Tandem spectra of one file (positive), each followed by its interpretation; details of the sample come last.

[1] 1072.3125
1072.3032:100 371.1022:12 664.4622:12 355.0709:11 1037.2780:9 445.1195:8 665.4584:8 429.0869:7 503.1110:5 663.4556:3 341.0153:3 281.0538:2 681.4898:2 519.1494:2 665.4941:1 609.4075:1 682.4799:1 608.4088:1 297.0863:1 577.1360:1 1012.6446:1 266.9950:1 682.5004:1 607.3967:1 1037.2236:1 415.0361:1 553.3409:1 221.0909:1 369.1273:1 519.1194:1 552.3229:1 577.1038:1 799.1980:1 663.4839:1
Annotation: Unknown. Elutes at 459 s.

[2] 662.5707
662.5751:100[C41H76NO5+ precursor] 341.3060:48[C21H41O3+] 645.5465:21[C41H73O5+ (loss of NH3)] 627.5363:10[C41H71O4+ (loss of H2O + NH3)] 287.2356:10[C20H31O+] 361.2737:9[C23H37O3+] 269.2277:4[C20H29+] 203.1819:3
Annotation: Head-group and chain ions give diacylglycerol: DG 18:0_20:4, C41H72O5, [M+NH4]+. Elutes at 487 s.

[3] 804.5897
804.5905:100[C47H83NO7P+ precursor] 385.2743:21[C25H37O3+] 420.3252:11 663.5742:7[C45H75O3+] 184.0732:3[C5H15NO4P+] 413.2652:2[C19H42O7P+] 414.2726:2 745.4844:2 746.6082:2 621.4866:1 508.2827:1[C27H43NO6P+] 786.5832:1[C47H81NO6P+ (loss of H2O)] 335.3337:1
Annotation: Composition C47H83NO7P+; not identified further. Class: Glycerophospholipids. Elutes at 466 s.

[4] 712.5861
712.5942:100[C45H78NO5+ precursor] 367.3221:43[C23H43O3+] 695.5632:17[C45H75O5+ (loss of NH3)] 677.5511:9[C45H73O4+ (loss of H2O + NH3)] 385.2737:7[C25H37O3+] 311.2363:5[C22H31O+] 565.5193:4[C36H69O4+] 439.3449:4 293.2285:3 644.5268:2[C40H70NO5+ (loss of C5H8)]
Annotation: DG 20:1_22:6, C45H74O5, [M+NH4]+; diacylglycerol by its class-specific fragments. Elutes at 482 s.

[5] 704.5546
704.5564:100[C39H79NO7P+ precursor] 313.2733:26[C19H37O3+] 392.2936:16[C20H43NO4P+] 563.5393:9[C37H71O3+] 436.2811:2[C21H43NO6P+] 184.0723:1[C5H15NO4P+] 307.2978:1[C21H39O+]
Annotation: [M+H]+ of PE O-34:1, C39H78NO7P. Elutes at 462 s.

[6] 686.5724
686.5733:100[C43H76NO5+ precursor] 669.5471:71[C43H73O5+ (loss of NH3)] 339.2907:60[C21H39O3+] 387.2901:46[C25H39O3+] 651.5349:30[C43H71O4+ (loss of H2O + NH3)] 313.2539:17[C22H33O+] 295.2419:6[C22H31+]
Annotation: diacylglycerol; DG 18:1_22:5; C43H72O5; [M+NH4]+. Elutes at 458 s.

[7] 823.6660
823.6691:100[C46H93N2NaO6P+ precursor] 764.5925:21[C43H84NNaO6P+ (loss of C3H9N)] 640.5994:11
Annotation: [M+Na]+ of SM 41:1;O2, C46H93N2O6P. Elutes at 490 s.

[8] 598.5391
563.5043:100[C36H67O4+ (loss of H2O + NH3)] 598.5425:59[C36H72NO5+ precursor] 339.2897:34[C21H39O3+] 299.2581:31[C18H35O3+] 313.2749:19[C19H37O3+] 325.2728:16[C20H37O3+] 581.5152:6[C36H69O5+ (loss of NH3)] 353.3010:5
Annotation: Lipid: DG 33:1 (C36H68O5, [M+NH4]+). Elutes at 457 s.

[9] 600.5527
565.5188:100[C36H69O4+ (loss of H2O + NH3)] 600.5605:42[C36H74NO5+ precursor] 313.2731:30[C19H37O3+] 327.2914:27[C23H37N+•] 341.3063:5[C21H41O3+] 299.2596:5[C18H35O3+] 583.5269:5[C36H71O5+ (loss of NH3)]
Annotation: Composition C36H74NO5+; not identified further. Class: Glycerolipids. Elutes at 488 s.

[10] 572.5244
537.4849:100[C34H65O4+ (loss of H2O + NH3)] 313.2737:44[C19H37O3+] 299.2575:37[C18H35O3+] 572.5249:30[C34H70NO5+ precursor]
Annotation: Head-group and chain ions give diacylglycerol: DG 15:0_16:0, C34H66O5, [M+NH4]+. Elutes at 453 s.

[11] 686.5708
686.5750:100[C43H76NO5+ precursor] 341.3060:73[C21H41O3+] 669.5428:19 385.2773:14 391.2849:12 651.5302:9 311.2390:8 431.0893:7 279.1590:5 293.2283:4 149.0233:4 343.0186:3 429.0914:3
Annotation: C43H72O5, [M+NH4]+: DG 18:0_22:6 or an isomer (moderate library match). Belongs to diacylglycerol. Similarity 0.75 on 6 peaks. Elutes at 479 s.

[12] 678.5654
678.5678:100[C41H76NO6+ precursor] 573.4883:23[C37H65O4+] 405.3003:17[C25H41O4+] 383.3186:11 407.3147:8[C25H43O4+] 381.3000:6[C23H41O4+] 261.2225:4[C18H29O+] 580.5357:3 661.5376:3[C41H73O6+ (loss of NH3)] 661.4524:3 601.5164:2[C39H69O4+ (loss of C2H7NO2)] 661.5668:1 643.5635:1 379.2922:1 317.2459:1[C21H33O2+] 409.3326:1[C25H45O4+] 263.2335:1 643.5266:1[C41H71O5+ (loss of H2O + NH3)] 661.6430:1 643.4878:1
Annotation: C41H76NO6+; most likely C41H72O6 as [M+NH4]+. No structure assigned. Class: Glycerolipids. Elutes at 489 s.

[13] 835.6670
835.6644:100[C47H93N2NaO6P+ precursor] 776.5953:20[C44H84NNaO6P+ (loss of C3H9N)] 652.6017:10 184.0726:1 833.0024:1
Annotation: [M+Na]+ of SM 42:2;O2, C47H93N2O6P. Elutes at 470 s.

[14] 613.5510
578.5115:100[C36H68NO4+ (loss of H2O + NH3)] 613.5499:80[C36H73N2O5+ precursor] 315.2808:23[C21H35N2+] 339.2801:23 314.2783:23 338.2776:17 316.2860:12[C18H38NO3+] 313.2756:11[C22H35N+•] 340.2897:11 596.5283:8 337.2681:7[C16H37N2O5+]
Annotation: Composition C36H73N2O5+; not identified further. This ion alone may not settle the call. Elutes at 455 s.

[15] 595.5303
577.5200:100[C37H69O4+ (loss of H2O)] 595.5319:55[C37H71O5+ precursor] 313.2739:54[C19H37O3+] 339.2901:46[C21H39O3+] 265.2701:10 264.2695:8
Annotation: Best ion formula, uncertain: C37H71O5+. Elutes at 475 s.

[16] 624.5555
589.5194:100[C38H69O4+ (loss of H2O + NH3)] 624.5557:90[C38H74NO5+ precursor] 327.2900:30[C20H39O3+] 337.2720:25[C21H37O3+] 339.2901:20[C21H39O3+] 325.2718:16[C20H37O3+] 607.5317:8[C38H71O5+ (loss of NH3)] 313.2762:5
Annotation: DG 35:2, C38H70O5, [M+NH4]+; diacylglycerol by its class-specific fragments. Elutes at 469 s.

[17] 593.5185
575.5043:100[C37H67O4+ (loss of H2O)] 593.5173:86[C37H69O5+ precursor] 313.2765:65 337.2733:35[C21H37O3+] 339.2903:6[C21H39O3+] 311.2578:6[C19H35O3+]
Annotation: C37H69O5+; most likely C37H68O5 as [M+H]+. No structure assigned. Class: Glycerolipids. Elutes at 455 s.

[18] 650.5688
615.5349:100[C40H71O4+ (loss of H2O + NH3)] 353.3058:39[C22H41O3+] 633.5518:34 337.2744:27[C21H37O3+] 339.2909:9[C21H39O3+] 327.2885:6[C20H39O3+] 351.2881:5[C22H39O3+] 632.6198:5 633.5991:5 363.2897:4[C23H39O3+]
Annotation: C40H76NO5+; most likely C40H72O5 as [M+NH4]+. No structure assigned. Class: Glycerolipids. Elutes at 476 s.

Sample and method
Source: Mus musculus
This injection: genotype: wild type; method: positive mode; material: tibialis anterior skeletal muscle
Data set: Metabolomics Workbench ST000753 - GNPS - Comparison of the metabolome and lipidome of wild type and mdx/mTR mice
